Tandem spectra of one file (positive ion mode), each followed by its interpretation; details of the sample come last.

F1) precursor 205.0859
m/z 56.965 6, 81.071 15 C6H9+, 84.045 6, 84.081 9, 91.055 9 C7H7+, 91.987 6, 117.070 12 C9H9+ (C3H4O3 lost), 119.087 7 C9H11+ (C3H2O3 lost), 121.101 8 C9H13+ (C3O3 lost), 126.055 7, 133.101 6 C10H13+ (C2O3 lost), 136.077 6, 145.065 100 C10H9O+ (C2H4O2 lost), 145.101 14, 146.060 27, 159.081 17 C11H11O+ (CH2O2 lost), 159.117 16, 175.075 12 C11H11O2+ (CH2O lost), 183.128 6, 187.075 45 C12H11O2+ (H2O lost), 187.148 11, 188.071 23, 205.085 39 C12H13O3+ (precursor)
Best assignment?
The ion is C12H13O3+. (p = 1.00). tR 3.3 min.

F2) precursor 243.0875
m/z 84.082 1, 145.076 1 C9H9N2+ (C3H2N2O2 lost), 172.087 18 C10H10N3+ (C2HNO2 lost), 173.090 1, 174.103 1, 190.098 1, 198.066 2 C11H8N3O+ (CH3NO lost), 200.082 3 C11H10N3O+ (HNCO lost), 216.077 16 C11H10N3O2+ (HCN lost), 217.080 1, 218.092 2, 243.087 100 C12H11N4O2+ (precursor)
What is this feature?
Putatively lumichrome (C12H10N4O2, [M+H]+): Cc1cc2nc3nc(O)nc(O)c3nc2cc1C Regioisomers cannot be ruled out by MS2. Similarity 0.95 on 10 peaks. tR 3.2 min.

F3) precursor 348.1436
m/z 70.066 4, 84.081 4, 86.097 3, 95.086 2, 221.097 4 C16H13O+, 225.091 5 C15H13O2+, 249.090 10, 253.086 5 C16H13O3+ (C2H9NO3 lost), 267.101 28 C17H15O3+ (CH7NO3 lost), 277.085 3, 285.109 2, 295.096 100 C18H15O4+ (2 H2O + NH3 lost), 296.099 9, 313.108 8 C18H17O5+ (H2O + NH3 lost), 348.139 4
Identity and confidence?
C18H22NO6+; most likely C18H18O6 as [M+NH4]+. No structure assigned. (p = 0.96). tR 3.4 min.
Ranked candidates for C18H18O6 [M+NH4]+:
O=C(O)CCc1ccc(O)c(-c2cc(CCC(=O)O)ccc2O)c1 0.09
2,2-bis(3-hydroxyphenyl)hexanedioic acid, O=C(O)CCCC(C(=O)O)(c1cccc(O)c1)c1cccc(O)c1 0.04
O=C(O)CCc1cccc(O)c1-c1c(O)cccc1CCC(=O)O (in silico) 0.03
other 0.84

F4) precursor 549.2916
m/z 70.066 14 C4H8N+, 72.082 2, 84.045 3, 84.081 8 C5H10N+, 86.097 29 C5H12N+, 100.076 27 C5H10NO+, 116.071 72 C5H10NO2+, 117.074 3, 120.081 35 C8H10N+, 129.102 3, 130.086 3, 146.081 100 C6H12NO3+, 156.065 2, 173.092 5 C7H13N2O3+, 213.160 3, 233.164 2, 241.155 3, 259.165 53 C12H23N2O4+, 260.167 3, 263.139 54, 264.142 4, 287.160 38 C13H23N2O5+, 288.164 3, 292.774 2, 321.144 3, 434.228 5 C22H32N3O6+
Which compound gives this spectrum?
C27H41N4O8+; most likely C27H40N4O8 as [M+H]+. No structure assigned. (p = 0.97). tR 3.2 min.

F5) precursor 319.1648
m/z 55.055 3, 70.066 3, 84.082 6 C5H10N+, 86.097 4 C5H12N+, 106.065 3, 124.076 6 C7H10NO+, 125.096 3, 134.060 3, 137.097 3, 148.076 95 C9H10NO+, 149.082 4, 166.086 100 C9H12NO2+, 167.087 3, 178.086 4, 194.081 53 C10H12NO3+, 195.084 3, 259.143 5, 273.159 25, 291.170 6, 301.155 15 C17H21N2O3+ (H2O lost)
Identity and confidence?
C17H23N2O4+; most likely C17H22N2O4 as [M+H]+. No structure assigned. (p = 0.95). tR 3.5 min.

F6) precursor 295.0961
m/z 107.050 2 C7H7O+, 173.060 1, 197.097 1, 207.080 2 C15H11O+ (C3H4O3 lost), 210.067 1, 211.075 1, 221.096 11 C16H13O+ (C2H2O3 lost), 225.091 11 C15H13O2+ (C3H2O2 lost), 226.094 1, 239.106 2 C16H15O2+ (C2O2 lost), 249.091 19 C17H13O2+ (CH2O2 lost), 250.094 2, 253.086 11 C16H13O3+ (C2H2O lost), 267.101 39 C17H15O3+ (CO lost), 268.105 4, 271.097 1, 277.086 7 C18H13O3+ (H2O lost), 295.096 100 C18H15O4+ (precursor)
Annotation?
The ion is C18H15O4+. (p = 1.00). tR 3.4 min.

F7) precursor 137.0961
m/z 53.978 2, 55.055 8 C4H7+ (C5H6O lost), 55.935 13, 56.966 4, 67.055 72 C5H7+ (C4H6O lost), 69.034 6 C4H5O+ (C5H8 lost), 69.071 7 C5H9+ (C4H4O lost), 79.055 9 C6H7+ (C3H6O lost), 81.034 3, 81.070 27 C6H9+ (C3H4O lost), 83.050 3, 88.969 6, 91.055 33 C7H7+ (C2H6O lost), 93.070 19 C7H9+ (C2H4O lost), 94.042 5, 94.074 3, 95.050 18 C6H7O+ (C3H6 lost), 95.086 33 C7H11+ (C2H2O lost), 96.045 3, 107.086 7 C8H11+ (CH2O lost), 109.065 10 C7H9O+ (C2H4 lost), 109.101 69 C8H13+ (CO lost), 110.105 5, 114.972 5, 119.050 5, 119.086 17 C9H11+ (H2O lost), 122.036 13, 128.951 17, 133.126 3, 137.096 100 C9H13O+ (precursor)
What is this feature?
The ion is C9H13O+. (p = 1.00). tR 3.4 min.

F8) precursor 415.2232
m/z 57.067 3, 70.063 3, 70.066 20 C4H8N+, 72.081 100 C4H10N+, 84.081 19 C5H10N+, 86.097 35 C5H12N+, 89.060 4, 107.050 30 C7H7O+, 108.080 4, 110.072 6, 116.071 11 C5H10NO2+, 120.081 6 C8H10N+, 137.060 44 C8H9O2+, 143.117 5 C7H15N2O+, 144.102 7 C7H14NO2+, 149.060 13 C9H9O2+, 179.070 15 C10H11O3+, 193.973 4, 202.106 5, 220.133 99 C13H18NO2+, 221.136 4, 224.089 7, 237.160 67 C13H21N2O2+, 238.164 6, 249.161 5 C14H21N2O2+, 250.144 80 C14H20NO3+, 251.146 7, 267.170 62 C14H23N2O3+, 388.946 4, 397.255 4, 397.306 8, 398.197 5 C23H28NO5+ (NH3 lost), 415.221 36 C23H31N2O5+ (precursor)
Identity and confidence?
C23H31N2O5+; most likely C23H30N2O5 as [M+H]+. No structure assigned. Likely class: Phenols. (p = 0.98). tR 3.3 min.
Ranked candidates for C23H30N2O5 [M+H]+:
COc1cc(CCC(=O)NCCCCNC(=O)CCc2ccc(O)cc2)ccc1O (in silico) 0.21
other 0.79

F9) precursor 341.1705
m/z 69.071 4 C5H9+, 74.061 2, 82.066 2, 84.045 3, 84.081 7 C5H10N+, 86.097 23 C5H12N+, 98.060 2, 110.060 3, 112.076 4 C6H10NO+, 125.047 3, 126.055 12 C6H8NO2+, 132.102 3, 136.076 3, 138.055 5 C7H8NO2+, 138.092 4, 139.063 5, 140.071 20 C7H10NO2+, 142.123 3, 154.086 12 C8H12NO2+, 156.103 2, 161.107 2, 164.070 14 C9H10NO2+, 166.050 8 C8H8NO3+, 166.086 26 C9H12NO2+, 167.090 2, 182.081 100 C9H12NO3+, 183.086 4, 184.097 4, 192.065 7 C10H10NO3+, 210.076 6 C10H12NO4+, 217.071 3, 227.103 3, 251.139 5 C13H19N2O3+ (C3H6O3 lost), 295.165 19, 297.144 7 C14H21N2O5+ (C2H4O lost), 341.172 57 C16H25N2O6+ (precursor)
Annotation?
The ion is C16H25N2O6+. (p = 0.99). tR 3.5 min.

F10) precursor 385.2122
m/z 72.081 49 C4H10N+, 107.049 2, 121.065 16 C8H9O+, 149.060 30 C9H9O2+, 219.149 5 C13H19N2O+, 220.133 100 C13H18NO2+, 221.137 6, 237.160 70 C13H21N2O2+, 238.163 4, 385.212 24 C22H29N2O4+ (precursor)
Annotation?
The ion is C22H29N2O4+. (p = 0.98). tR 3.5 min.

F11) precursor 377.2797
m/z 55.055 9 C4H7+, 67.055 16 C5H7+, 70.066 35 C4H8N+, 72.081 99 C4H10N+, 79.055 14 C6H7+, 81.070 20 C6H9+, 84.081 22 C5H10N+, 86.097 19 C5H12N+, 93.070 15 C7H9+, 95.086 14 C7H11+, 107.086 15 C8H11+, 109.064 9 C7H9O+, 109.102 13 C8H13+, 116.071 21 C5H10NO2+, 120.081 12 C8H10N+, 121.102 20 C9H13+, 125.096 10 C8H13O+, 147.080 18 C10H11O+, 151.075 15 C9H11O2+, 161.096 9 C11H13O+, 173.096 9 C12H13O+, 175.075 23 C11H11O2+, 187.111 11, 194.117 10, 201.091 21 C13H13O2+, 215.106 18, 225.164 12, 243.174 25 C17H23O+, 253.159 14, 271.169 25, 288.195 13, 331.129 20, 342.243 39 C22H32NO2+ (H2O + NH3 lost), 359.270 67 C22H35N2O2+ (H2O lost), 360.253 12 C22H34NO3+ (NH3 lost), 377.280 100 C22H37N2O3+ (precursor)
Which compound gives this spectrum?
C22H37N2O3+; most likely C22H36N2O3 as [M+H]+. No structure assigned. (p = 0.91). tR 3.5 min.

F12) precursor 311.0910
m/z 84.081 5, 107.049 7 C7H7O+, 123.044 2, 136.112 3, 145.065 4 C10H9O+, 210.067 4, 211.072 7, 219.081 5 C16H11O+ (C2H4O4 lost), 221.096 2, 231.080 4, 237.090 5, 247.075 100 C17H11O2+ (CH2O2 + H2O lost), 248.079 8, 249.091 3, 265.086 16 C17H13O3+ (CH2O2 lost), 269.081 4 C16H13O4+ (C2H2O lost), 293.080 5 C18H13O4+ (H2O lost), 311.091 86 C18H15O5+ (precursor)
Which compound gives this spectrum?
The ion is C18H15O5+. (p = 1.00). tR 3.2 min.

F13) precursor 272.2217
m/z 56.050 3 C3H6N+, 67.055 3 C5H7+, 69.071 3 C5H9+, 70.066 10 C4H8N+, 72.082 3 C4H10N+, 83.086 3 C6H11+, 84.081 13 C5H10N+, 86.097 5 C5H12N+, 107.049 4 C7H7O+, 112.076 19 C6H10NO+, 113.079 5, 117.070 3 C9H9+, 123.044 4 C7H7O2+, 130.065 3, 142.958 3, 144.081 5, 168.081 7, 196.113 6, 200.143 4, 210.127 6, 222.186 5 C14H24NO+ (CH6O2 lost), 223.969 3, 225.160 5, 249.043 5, 254.212 52 C15H28NO2+ (H2O lost), 255.213 4, 256.132 20, 267.053 6, 272.222 100 C15H30NO3+ (precursor)
What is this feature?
The ion is C15H30NO3+. (p = 0.98). tR 3.3 min.

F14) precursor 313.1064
m/z 107.049 21 C7H7O+, 145.065 2, 173.060 3, 207.080 4, 211.075 3, 221.096 12 C16H13O+ (C2H4O4 lost), 225.091 16 C15H13O2+ (C3H4O3 lost), 231.080 4 C17H11O+ (CH6O4 lost), 239.107 2, 249.091 26 C17H13O2+ (CH2O2 + H2O lost), 253.086 33 C16H13O3+ (C2H4O2 lost), 254.089 3, 259.076 2, 267.101 40 C17H15O3+ (CH2O2 lost), 268.104 4, 271.096 2, 277.086 23 C18H13O3+ (2 H2O lost), 278.089 2, 295.096 100 C18H15O4+ (H2O lost), 296.099 9, 313.107 40 C18H17O5+ (precursor)
Identity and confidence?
C18H17O5+; most likely C18H16O5 as [M+H]+. No structure assigned. (p = 0.90). tR 3.4 min.

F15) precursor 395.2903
m/z 67.055 7 C5H7+, 70.066 22 C4H8N+, 72.081 72 C4H10N+, 79.055 8 C6H7+, 81.070 11 C6H9+, 84.081 28 C5H10N+, 86.097 11 C5H12N+, 91.055 5 C7H7+, 93.070 12 C7H9+, 95.086 10 C7H11+, 107.086 8 C8H11+, 116.071 12 C5H10NO2+, 120.081 10 C8H10N+, 121.102 12 C9H13+, 135.117 5 C10H15+, 147.080 9 C10H11O+, 147.116 5 C11H15+, 149.132 5 C11H17+, 151.075 6 C9H11O2+, 163.075 5 C10H11O2+, 169.102 5 C13H13+, 175.075 8 C11H11O2+, 183.116 6 C14H15+, 201.091 6 C13H13O2+, 206.118 7 C12H16NO2+, 215.107 5 C14H15O2+, 225.164 12, 243.174 7, 253.158 7, 271.169 14, 342.243 19 C22H32NO2+ (2 H2O + NH3 lost), 359.268 26, 360.251 16, 377.280 100 C22H37N2O3+ (H2O lost), 378.281 9, 395.291 74 C22H39N2O4+ (precursor)
Best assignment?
C22H39N2O4+; most likely C22H38N2O4 as [M+H]+. No structure assigned. (p = 0.93). tR 3.3 min.

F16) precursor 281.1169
m/z 107.049 94 C7H7O+, 108.053 3, 133.065 27 C9H9O+, 145.065 18 C10H9O+, 159.080 4 C11H11O+, 161.060 25 C10H9O2+, 175.075 3, 187.075 33 C12H11O2+ (C6H6O lost), 219.081 3, 235.111 4, 237.091 3, 239.106 12 C16H15O2+ (C2H2O lost), 245.096 2, 263.106 33 C18H15O2+ (H2O lost), 264.110 3, 281.117 100 C18H17O3+ (precursor)
Best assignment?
The ion is C18H17O3+. (p = 1.00). tR 3.2 min.

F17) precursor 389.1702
m/z 68.050 4, 70.066 10 C4H8N+, 72.081 5 C4H10N+, 81.035 2, 84.045 3, 84.081 11 C5H10N+, 86.097 9 C5H12N+, 111.044 2, 116.071 5 C5H10NO2+, 120.081 10 C8H10N+, 122.097 7 C8H12N+, 128.070 3, 130.086 3, 132.081 3, 133.032 2, 150.092 13 C9H12NO+, 160.075 6 C10H10NO+, 161.059 5 C10H9O2+, 166.087 3, 178.086 100 C10H12NO2+, 179.089 4, 180.102 2, 188.070 3, 196.097 8 C10H14NO3+, 206.081 90 C11H12NO3+, 207.085 6, 215.117 3, 224.091 53 C11H14NO4+, 225.095 5, 228.101 2, 371.160 86 C20H23N2O5+ (H2O lost), 372.164 10, 389.166 12
What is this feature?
The ion is C20H25N2O6+. (p = 0.91). tR 3.1 min.

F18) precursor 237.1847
m/z 54.999 4, 55.055 6 C4H7+, 56.965 5, 67.055 12 C5H7+, 69.071 8 C5H9+, 81.070 28 C6H9+, 83.086 12 C6H11+, 84.081 9, 93.071 5 C7H9+, 95.086 100 C7H11+, 107.086 11 C8H11+, 109.101 67 C8H13+, 119.086 5 C9H11+, 121.101 35 C9H13+, 123.117 20 C9H15+, 125.096 6 C8H13O+, 130.086 5, 135.117 9 C10H15+, 137.133 18 C10H17+, 139.112 5 C9H15O+ (C6H10O lost), 147.878 5, 148.112 7, 163.112 9 C11H15O+ (C4H10O lost), 177.164 18 C13H21+ (C2H4O2 lost), 201.163 7 C15H21+ (2 H2O lost), 219.174 8 C15H23O+ (H2O lost), 237.183 46 C15H25O2+ (precursor)
What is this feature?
The ion is C15H25O2+. (p = 1.00). tR 3.5 min.

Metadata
Organism or sample type: Rattus norvegicus
Mass spectrometer: Q Exactive
Treatment: prebiotic diet (GOS and polydextrose)
Latitude and longitude as deposited: 42.06 N, 87.67 W
Extract: methanol-water methanol-water (1:1)
Method: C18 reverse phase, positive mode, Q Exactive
Time: time point 1
Material: feces
Strain: Sprague Dawley
Study: ONR Primary - Stool and Plasma
